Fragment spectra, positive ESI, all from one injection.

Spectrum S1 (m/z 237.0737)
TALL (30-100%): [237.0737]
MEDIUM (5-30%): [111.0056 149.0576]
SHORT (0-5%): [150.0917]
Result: Ion formula C10H14NaO5+; adduct and structure open. Confidence 0.95. CE 15.
Annotated peaks: 237.0737 precursor | 149.0576 C7H10NaO2+ (C3H4O3 lost) | 111.0056 C3H4NaO3+

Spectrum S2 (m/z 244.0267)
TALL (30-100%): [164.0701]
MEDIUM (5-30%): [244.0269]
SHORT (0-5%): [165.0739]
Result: Ion C9H10NO5S+, likely [M+H]+ of C9H9NO5S; structure open. Class: Organic sulfuric acids and derivatives. Confidence 0.99. CE 20.
Structure candidates for C9H9NO5S [M+H]+, most likely first: O=C1CCc2cc(OS(=O)(=O)O)ccc2N1 (in silico), p=0.16 | something else, p=0.84
Annotated peaks: 244.0269 precursor | 164.0701 C9H10NO2+ (SO3 lost)

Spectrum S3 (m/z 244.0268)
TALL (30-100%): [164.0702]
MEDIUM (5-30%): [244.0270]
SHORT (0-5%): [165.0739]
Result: Ion C9H10NO5S+, likely [M+H]+ of C9H9NO5S; structure open. Confidence 0.99. CE 25.
Structure candidates for C9H9NO5S [M+H]+, most likely first: O=C1CCc2cc(OS(=O)(=O)O)ccc2N1 (in silico), p=0.16 | something else, p=0.84
Annotated peaks: 244.0270 precursor | 164.0702 C9H10NO2+ (SO3 lost)

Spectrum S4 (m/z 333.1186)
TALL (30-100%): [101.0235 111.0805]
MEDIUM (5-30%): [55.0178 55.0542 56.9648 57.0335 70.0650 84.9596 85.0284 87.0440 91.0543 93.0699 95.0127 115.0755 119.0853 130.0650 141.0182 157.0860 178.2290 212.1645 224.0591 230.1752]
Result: Ion C14H21O9+, likely [M+H]+ of C14H20O9; structure open. Confidence 0.93. CE 50.
Annotated peaks: 157.0860 C8H13O3+ | 141.0182 C6H5O4+ | 119.0853 C9H11+ | 115.0755 C6H11O2+ | 111.0805 C7H11O+ | 101.0235 C4H5O3+ | 95.0127 C5H3O2+ | 93.0699 C7H9+ | 91.0543 C7H7+ | 87.0440 C4H7O2+ | 85.0284 C4H5O2+ | 57.0335 C3H5O+ | 55.0542 C4H7+ | 55.0178 C3H3O+

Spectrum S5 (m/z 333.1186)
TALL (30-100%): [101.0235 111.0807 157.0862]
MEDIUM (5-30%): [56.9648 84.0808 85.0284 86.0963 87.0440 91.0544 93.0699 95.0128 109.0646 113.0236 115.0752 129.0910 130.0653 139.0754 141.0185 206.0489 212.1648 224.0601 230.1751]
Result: Ion C14H21O9+, likely [M+H]+ of C14H20O9; structure open. Confidence 0.93. CE 40.
Annotated peaks: 157.0862 C8H13O3+ | 141.0185 C6H5O4+ | 139.0754 C8H11O2+ | 129.0910 C7H13O2+ | 115.0752 C6H11O2+ | 113.0236 C5H5O3+ | 111.0807 C7H11O+ | 109.0646 C7H9O+ | 101.0235 C4H5O3+ | 95.0128 C5H3O2+ | 93.0699 C7H9+ | 91.0544 C7H7+ | 87.0440 C4H7O2+ | 85.0284 C4H5O2+

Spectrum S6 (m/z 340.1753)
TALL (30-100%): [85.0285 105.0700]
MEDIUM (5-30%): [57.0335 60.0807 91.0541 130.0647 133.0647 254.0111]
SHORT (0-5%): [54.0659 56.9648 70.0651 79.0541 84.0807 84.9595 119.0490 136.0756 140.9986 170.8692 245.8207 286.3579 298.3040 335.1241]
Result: Ion formula C17H26NO6+; adduct and structure open. Class: Fatty Acyls. Confidence 0.99. CE 50.
Annotated peaks: 133.0647 C9H9O+ | 130.0647 C9H8N+ | 105.0700 C8H9+ | 91.0541 C7H7+ | 85.0285 C4H5O2+ | 84.0807 C5H10N+ | 79.0541 C6H7+ | 70.0651 C4H8N+ | 60.0807 C3H10N+ | 57.0335 C3H5O+

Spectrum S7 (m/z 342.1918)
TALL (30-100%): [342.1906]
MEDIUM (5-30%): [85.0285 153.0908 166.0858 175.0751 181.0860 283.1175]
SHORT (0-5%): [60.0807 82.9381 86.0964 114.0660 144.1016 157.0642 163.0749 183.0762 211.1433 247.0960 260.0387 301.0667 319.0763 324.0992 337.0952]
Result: [M+H]+ of CAR 10:3;O2, C17H27NO6 (rule-based lipid annotation). CE 20.
Annotated peaks: 342.1906 precursor | 283.1175 C14H19O6+ (C3H9N lost) | 247.0960 C14H15O4+ (C3H13NO2 lost) | 181.0860 C10H13O3+ | 175.0751 C11H11O2+ | 166.0858 C9H12NO2+ | 163.0749 C10H11O2+ | 157.0642 C11H9O+ | 153.0908 C9H13O2+ | 144.1016 C7H14NO2+ | 86.0964 C5H12N+ | 85.0285 C4H5O2+ | 60.0807 C3H10N+

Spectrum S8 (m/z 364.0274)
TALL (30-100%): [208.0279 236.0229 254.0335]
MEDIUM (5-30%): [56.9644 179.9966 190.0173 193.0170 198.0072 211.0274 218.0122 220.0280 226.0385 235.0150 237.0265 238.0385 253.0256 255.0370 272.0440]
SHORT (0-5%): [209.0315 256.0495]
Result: Level 4: C11H13N3O7S2 | [M+H]+. CE 50.
Annotated peaks: 254.0335 C7H12NO7S+ | 238.0385 C7H12NO6S+ | 236.0229 C7H10NO6S+ | 220.0280 C7H10NO5S+ | 218.0122 C7H8NO5S+ | 211.0274 C6H11O6S+ | 208.0279 C6H10NO5S+ | 198.0072 C4H8NO6S+ | 193.0170 C6H9O5S+ | 190.0173 C6H8NO4S+ | 179.9966 C4H6NO5S+

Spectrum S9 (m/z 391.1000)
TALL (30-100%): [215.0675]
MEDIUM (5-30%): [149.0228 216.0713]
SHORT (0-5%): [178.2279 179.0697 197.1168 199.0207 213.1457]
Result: Ion C17H20NaO9+, likely [M+Na]+ of C17H20O9; structure open. Confidence 0.92. CE 30.
Annotated peaks: 215.0675 C11H12NaO3+ | 179.0697 C10H11O3+ | 149.0228 C8H5O3+

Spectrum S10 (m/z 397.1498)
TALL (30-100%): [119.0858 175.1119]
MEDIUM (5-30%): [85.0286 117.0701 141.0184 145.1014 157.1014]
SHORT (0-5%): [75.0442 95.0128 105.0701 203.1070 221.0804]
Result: Ion formula C19H25O9+; adduct and structure open. Class: Organooxygen compounds. Confidence 0.91. CE 40.
Annotated peaks: 175.1119 C12H15O+ | 157.1014 C12H13+ | 145.1014 C11H13+ | 141.0184 C6H5O4+ | 119.0858 C9H11+ | 117.0701 C9H9+ | 105.0701 C8H9+ | 85.0286 C4H5O2+

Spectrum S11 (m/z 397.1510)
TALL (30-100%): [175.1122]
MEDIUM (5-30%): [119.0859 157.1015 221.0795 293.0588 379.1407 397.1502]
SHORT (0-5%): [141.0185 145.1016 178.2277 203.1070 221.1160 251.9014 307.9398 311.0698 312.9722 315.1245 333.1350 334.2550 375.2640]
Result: Ion formula C19H25O9+; adduct and structure open. Confidence 0.91. CE 20.
Annotated peaks: 397.1502 precursor | 175.1122 C12H15O+ | 157.1015 C12H13+ | 145.1016 C11H13+ | 119.0859 C9H11+

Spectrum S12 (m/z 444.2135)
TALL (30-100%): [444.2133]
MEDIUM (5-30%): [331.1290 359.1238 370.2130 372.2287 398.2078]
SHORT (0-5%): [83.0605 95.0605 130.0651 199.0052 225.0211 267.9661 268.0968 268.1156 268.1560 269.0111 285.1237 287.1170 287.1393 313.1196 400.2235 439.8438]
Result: Ion C23H30N3O6+, likely [M+H]+ of C23H29N3O6; structure open. Confidence 0.84. CE 25.
Annotated peaks: 444.2133 precursor | 400.2235 C22H30N3O4+ (CO2 lost) | 398.2078 C22H28N3O4+ (CH2O2 lost) | 372.2287 C21H30N3O3+ (C2O3 lost) | 370.2130 C21H28N3O3+ (C2H2O3 lost) | 359.1238 C18H19N2O6+ (C5H11N lost) | 331.1290 C17H19N2O5+ | 287.1393 C16H19N2O3+ | 285.1237 C16H17N2O3+ | 268.0968 C16H14NO3+ | 130.0651 C9H8N+ | 95.0605 C5H7N2+ | 83.0605 C4H7N2+

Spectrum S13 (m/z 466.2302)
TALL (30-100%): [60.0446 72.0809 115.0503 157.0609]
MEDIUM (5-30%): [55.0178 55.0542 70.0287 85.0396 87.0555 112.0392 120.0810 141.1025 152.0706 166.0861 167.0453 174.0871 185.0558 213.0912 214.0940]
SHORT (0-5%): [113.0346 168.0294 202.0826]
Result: Ion C21H32N5O7+, likely [M+H]+ of C21H31N5O7; structure open. Class: Polypeptides. Confidence 0.97. CE 60.
Structure candidates for C21H31N5O7 [M+H]+, most likely first: CC(C)C(NC(=O)C(CC(N)=O)NC(=O)C(N)CO)C(=O)NC(Cc1ccccc1)C(=O)O (in silico), p=0.19 | something else, p=0.81
Annotated peaks: 214.0940 C7H12N5O3+ | 213.0912 C14H13O2+ | 202.0826 C7H12N3O4+ | 185.0558 C7H9N2O4+ | 174.0871 C6H12N3O3+ | 168.0294 C7H6NO4+ | 167.0453 C7H7N2O3+ | 166.0861 C9H12NO2+ | 157.0609 C6H9N2O3+ | 152.0706 C8H10NO2+ | 141.1025 C7H13N2O+ | 120.0810 C8H10N+ | 115.0503 C4H7N2O2+ | 113.0346 C4H5N2O2+ | 112.0392 C5H6NO2+ | 87.0555 C3H7N2O+ | 85.0396 C3H5N2O+ | 72.0809 C4H10N+ | 70.0287 C3H4NO+ | 60.0446 C2H6NO+ | 55.0542 C4H7+ | 55.0178 C3H3O+

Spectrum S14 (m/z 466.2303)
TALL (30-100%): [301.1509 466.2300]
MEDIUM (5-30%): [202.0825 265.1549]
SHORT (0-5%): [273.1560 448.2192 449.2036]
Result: Ion C21H32N5O7+, likely [M+H]+ of C21H31N5O7; structure open. Class: Polypeptides. Confidence 0.98. CE 10.
Annotated peaks: 466.2300 precursor | 449.2036 C21H29N4O7+ (NH3 lost) | 448.2192 C21H30N5O6+ (H2O lost) | 301.1509 C12H21N4O5+ | 273.1560 C11H21N4O4+ | 265.1549 C14H21N2O3+ | 202.0825 C7H12N3O4+

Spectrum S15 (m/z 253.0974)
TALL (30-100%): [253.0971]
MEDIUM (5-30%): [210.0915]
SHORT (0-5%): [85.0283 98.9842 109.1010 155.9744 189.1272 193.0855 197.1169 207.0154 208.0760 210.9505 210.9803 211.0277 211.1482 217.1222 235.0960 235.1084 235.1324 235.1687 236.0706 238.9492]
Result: Ion C15H13N2O2+, likely [M+H]+ of C15H12N2O2; structure open. Confidence 0.91. CE 15.
Structure candidates for C15H12N2O2 [M+H]+, most likely first: Carbamazepine-10,11-epoxide, NC(=O)N1c2ccccc2C2OC2c2ccccc21, p=0.17 | 2-Hydroxycarbamazepine, NC(=O)N1c2ccccc2C=Cc2cc(O)ccc21, p=0.14 | Oxcarbazepine, NC(=O)N1c2ccccc2CC(=O)c2ccccc21, p=0.11 | 1-hydroxybenzo[b][1]benzazepine-11-carboxamide, NC(=O)N1c2ccccc2C=Cc2cccc(O)c21, p=0.09 | 3-Hydroxycarbamazepine, NC(=O)N1c2ccccc2C=Cc2ccc(O)cc21, p=0.08 | something else, p=0.41
Annotated peaks: 253.0971 precursor | 236.0706 C15H10NO2+ (NH3 lost) | 210.0915 C14H12NO+ (HNCO lost) | 208.0760 C14H10NO+ (CH3NO lost) | 85.0283 C4H5O2+

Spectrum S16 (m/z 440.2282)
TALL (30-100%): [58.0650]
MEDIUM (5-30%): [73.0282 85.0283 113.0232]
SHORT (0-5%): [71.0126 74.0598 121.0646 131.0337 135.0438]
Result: Ion formula C22H34NO8+; adduct and structure open. Class: Organooxygen compounds. Confidence 0.98. CE 50.
Annotated peaks: 135.0438 C8H7O2+ | 113.0232 C5H5O3+ | 85.0283 C4H5O2+ | 73.0282 C3H5O2+ | 58.0650 C3H8N+

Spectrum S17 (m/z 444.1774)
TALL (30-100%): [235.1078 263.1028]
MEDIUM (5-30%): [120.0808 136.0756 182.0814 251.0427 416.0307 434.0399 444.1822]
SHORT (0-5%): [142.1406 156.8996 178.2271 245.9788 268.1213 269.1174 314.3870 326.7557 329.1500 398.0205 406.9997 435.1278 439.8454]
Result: Ion C22H26N3O7+, likely [M+H]+ of C22H25N3O7; structure open. Confidence 0.92. CE 20.
Structure candidates for C22H25N3O7 [M+H]+, most likely first: Asp-Phe-Tyr, NC(CC(=O)O)C(=O)NC(Cc1ccccc1)C(=O)NC(Cc1ccc(O)cc1)C(=O)O, p=0.13 | Phe-Asp-Tyr, NC(Cc1ccccc1)C(=O)NC(CC(=O)O)C(=O)NC(Cc1ccc(O)cc1)C(=O)O, p=0.08 | something else, p=0.79
Annotated peaks: 444.1822 precursor | 329.1500 C18H21N2O4+ | 263.1028 C13H15N2O4+ | 235.1078 C12H15N2O3+ | 182.0814 C9H12NO3+ | 136.0756 C8H10NO+ | 120.0808 C8H10N+

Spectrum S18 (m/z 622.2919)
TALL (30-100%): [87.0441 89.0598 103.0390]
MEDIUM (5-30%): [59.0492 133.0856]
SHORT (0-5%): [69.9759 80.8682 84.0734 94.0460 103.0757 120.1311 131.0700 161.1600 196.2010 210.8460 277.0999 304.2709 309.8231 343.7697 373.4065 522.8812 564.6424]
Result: Ion C24H48NO17+, likely [M+NH4]+ of C24H44O17; structure open. Class: Organooxygen compounds. Confidence 0.92. CE 50.
Structure candidates for C24H44O17 [M+NH4]+, most likely first: O=C(COCCOCCOCCOCCOCCOCCOCCOCCO)OC1OC(C(=O)O)C(O)C(O)C1O (in silico), p=0.14 | something else, p=0.86
Annotated peaks: 133.0856 C6H13O3+ | 103.0390 C4H7O3+ | 89.0598 C4H9O2+ | 87.0441 C4H7O2+ | 59.0492 C3H7O+

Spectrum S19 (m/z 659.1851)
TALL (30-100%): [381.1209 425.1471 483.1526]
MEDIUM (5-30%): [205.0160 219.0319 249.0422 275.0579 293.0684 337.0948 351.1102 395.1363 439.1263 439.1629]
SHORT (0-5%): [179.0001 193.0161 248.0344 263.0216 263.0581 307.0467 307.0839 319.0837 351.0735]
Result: Best formula C23H32F2N4O16 as [M+H]+; not identified further. CE 40.

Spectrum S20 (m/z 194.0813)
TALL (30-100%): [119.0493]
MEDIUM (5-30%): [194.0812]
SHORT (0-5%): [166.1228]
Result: Ion formula C10H12NO3+; adduct and structure open. Confidence 1.00. CE 15.
Annotated peaks: 194.0812 precursor | 119.0493 C8H7O+ (C2H5NO2 lost)

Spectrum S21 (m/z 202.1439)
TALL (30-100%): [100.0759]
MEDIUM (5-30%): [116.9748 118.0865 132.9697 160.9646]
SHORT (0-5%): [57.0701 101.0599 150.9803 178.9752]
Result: Ion C10H20NO3+, likely [M+H]+ of C10H19NO3; structure open. Confidence 0.96. CE 20.
Annotated peaks: 118.0865 C5H12NO2+ (C5H8O lost) | 100.0759 C5H10NO+

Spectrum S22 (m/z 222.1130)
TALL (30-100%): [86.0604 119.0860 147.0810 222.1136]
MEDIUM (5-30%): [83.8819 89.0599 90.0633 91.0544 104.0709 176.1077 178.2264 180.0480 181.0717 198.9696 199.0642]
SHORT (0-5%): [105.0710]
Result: Ion formula C12H16NO3+; adduct and structure open. Confidence 1.00. CE 20.
Annotated peaks: 222.1136 precursor | 176.1077 C11H14NO+ (CH2O2 lost) | 147.0810 C10H11O+ (C2H5NO2 lost) | 119.0860 C9H11+ | 105.0710 C8H9+ | 104.0709 C4H10NO2+ | 91.0544 C7H7+ | 86.0604 C4H8NO+

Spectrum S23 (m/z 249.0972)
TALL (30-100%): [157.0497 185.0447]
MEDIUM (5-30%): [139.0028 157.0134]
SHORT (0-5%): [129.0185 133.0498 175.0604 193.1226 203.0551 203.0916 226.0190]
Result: Ion C10H17O7+, likely [M+H]+ of C10H16O7; structure open. Class: Carboxylic acids and derivatives. Confidence 0.97. CE 15.
Structure candidates for C10H16O7 [M+H]+, most likely first: 5-ethoxy-3-ethoxycarbonyl-3-hydroxy-5-oxopentanoic acid, CCOC(=O)CC(O)(CC(=O)O)C(=O)OCC, p=0.30 | CCOC(=O)CC(O)(CC(=O)OCC)C(=O)O, p=0.29 | 2-ethoxy-2-(2-ethoxy-2-oxoethyl)butanedioic acid, CCOC(=O)CC(CC(=O)O)(OCC)C(=O)O, p=0.05 | something else, p=0.36
Annotated peaks: 203.0551 C8H11O6+ (C2H6O lost) | 185.0447 C8H9O5+ (C2H8O2 lost) | 157.0497 C7H9O4+ (C3H8O3 lost)

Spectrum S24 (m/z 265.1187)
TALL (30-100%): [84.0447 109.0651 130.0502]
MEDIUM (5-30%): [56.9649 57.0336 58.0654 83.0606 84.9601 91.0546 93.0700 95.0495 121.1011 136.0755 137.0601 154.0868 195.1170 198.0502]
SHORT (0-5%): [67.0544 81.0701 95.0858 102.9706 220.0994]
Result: Ion formula C13H17N2O4+; adduct and structure open. Confidence 0.96. CE 40.
Annotated peaks: 154.0868 C8H12NO2+ | 137.0601 C8H9O2+ | 136.0755 C8H10NO+ | 130.0502 C5H8NO3+ | 121.1011 C9H13+ | 109.0651 C7H9O+ | 95.0858 C7H11+ | 95.0495 C6H7O+ | 93.0700 C7H9+ | 91.0546 C7H7+ | 84.0447 C4H6NO+ | 83.0606 C4H7N2+ | 81.0701 C6H9+ | 67.0544 C5H7+ | 58.0654 C3H8N+ | 57.0336 C3H5O+

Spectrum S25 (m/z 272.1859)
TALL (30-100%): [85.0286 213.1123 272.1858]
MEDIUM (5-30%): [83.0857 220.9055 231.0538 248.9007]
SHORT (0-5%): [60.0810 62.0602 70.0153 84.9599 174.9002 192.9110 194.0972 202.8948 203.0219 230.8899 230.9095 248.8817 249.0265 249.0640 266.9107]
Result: Lipid: CAR 7:1 (C14H25NO4, [M+H]+). Double-bond position and branching are not determined. CE 20.
Annotated peaks: 272.1858 precursor | 213.1123 C11H17O4+ (C3H9N lost) | 85.0286 C4H5O2+ | 83.0857 C6H11+ | 60.0810 C3H10N+

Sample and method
Organism listed for the study: Homo sapiens
Dataset: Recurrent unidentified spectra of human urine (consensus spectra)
